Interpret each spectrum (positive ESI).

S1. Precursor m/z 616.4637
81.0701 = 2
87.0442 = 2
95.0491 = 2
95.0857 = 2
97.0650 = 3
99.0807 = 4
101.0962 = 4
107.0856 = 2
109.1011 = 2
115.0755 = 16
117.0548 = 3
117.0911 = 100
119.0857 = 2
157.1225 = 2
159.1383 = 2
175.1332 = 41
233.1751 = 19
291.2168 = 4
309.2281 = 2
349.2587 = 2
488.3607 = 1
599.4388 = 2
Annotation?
PPG (10), CC(O)COC(C)COC(C)COC(C)COC(C)COC(C)COC(C)COC(C)COC(C)COC(C)CO or a close isomer (C30H62O11, [M+NH4]+). Estimated probability 0.94. RT 554 s.
Candidates for C30H62O11 [M+NH4]+, with the chance of each: PPG (10), CC(O)COC(C)COC(C)COC(C)COC(C)COC(C)COC(C)COC(C)COC(C)COC(C)CO: 0.48; CC(O)COC(C)COC(C)COC(C)COC(C)COCC(C)OCC(C)OCC(C)OCC(C)OCC(C)O: 0.10; something else: 0.42
Peaks: m/z 99.0807 C6H11O+; m/z 115.0755 C6H11O2+; m/z 117.0911 C6H13O2+; m/z 175.1332 C9H19O3+; m/z 233.1751 C12H25O4+; m/z 291.2168 C15H31O5+

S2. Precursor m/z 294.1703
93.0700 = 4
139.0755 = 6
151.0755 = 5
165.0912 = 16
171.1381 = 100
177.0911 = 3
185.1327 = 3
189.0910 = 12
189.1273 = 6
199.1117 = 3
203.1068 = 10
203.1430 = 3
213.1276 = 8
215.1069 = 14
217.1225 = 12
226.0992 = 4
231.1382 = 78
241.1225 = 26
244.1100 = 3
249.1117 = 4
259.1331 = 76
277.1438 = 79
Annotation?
Ion C16H24NO4+, likely [M+NH4]+ of C16H20O4; structure open. Estimated probability 0.97. RT 552 s.
Candidates for C16H20O4 [M+NH4]+, with the chance of each: CC1=C(C)C(=O)C(CCC2(C)CCC(=O)O2)=C(C)C1=O: 0.24; CC(=CCC1=C(C)C(=O)C(C)=C(C)C1=O)CCC(=O)O: 0.16; something else: 0.60
Peaks: m/z 139.0755 C8H11O2+; m/z 151.0755 C9H11O2+; m/z 165.0912 C10H13O2+; m/z 171.1381 C10H19O2+; m/z 189.0910 C12H13O2+; m/z 189.1273 C13H17O+; m/z 203.1068 C13H15O2+; m/z 213.1276 C15H17O+; m/z 215.1069 C14H15O2+; m/z 217.1225 C14H17O2+; m/z 231.1382 C15H19O2+; m/z 241.1225 C16H17O2+; m/z 259.1331 C16H19O3+; m/z 277.1438 C16H21O4+

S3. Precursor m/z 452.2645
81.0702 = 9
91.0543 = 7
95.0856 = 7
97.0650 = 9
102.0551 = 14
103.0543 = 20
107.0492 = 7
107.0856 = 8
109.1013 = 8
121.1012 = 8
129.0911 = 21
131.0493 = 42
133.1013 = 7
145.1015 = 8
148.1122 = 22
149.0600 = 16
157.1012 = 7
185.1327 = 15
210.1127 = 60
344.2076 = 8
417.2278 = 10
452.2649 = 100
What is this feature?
Best ion formula, uncertain: C24H38NO7+. Estimated probability 0.82. RT 553 s.
Peaks: m/z 81.0702 C6H9+; m/z 91.0543 C7H7+; m/z 95.0856 C7H11+; m/z 97.0650 C6H9O+; m/z 102.0551 C4H8NO2+; m/z 103.0543 C8H7+; m/z 107.0492 C7H7O+; m/z 107.0856 C8H11+; m/z 109.1013 C8H13+; m/z 121.1012 C9H13+; m/z 129.0911 C7H13O2+; m/z 131.0493 C9H7O+; m/z 133.1013 C10H13+; m/z 145.1015 C11H13+; m/z 148.1122 C10H14N+; m/z 149.0600 C9H9O2+; m/z 157.1012 C12H13+; m/z 185.1327 C14H17+; m/z 210.1127 C11H16NO3+; m/z 344.2076 C17H30NO6+; m/z 417.2278 C24H33O6+; m/z 452.2649 C24H38NO7+ precursor

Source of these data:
Source given for the study: environmental samples
MS platform: Q Exactive
Study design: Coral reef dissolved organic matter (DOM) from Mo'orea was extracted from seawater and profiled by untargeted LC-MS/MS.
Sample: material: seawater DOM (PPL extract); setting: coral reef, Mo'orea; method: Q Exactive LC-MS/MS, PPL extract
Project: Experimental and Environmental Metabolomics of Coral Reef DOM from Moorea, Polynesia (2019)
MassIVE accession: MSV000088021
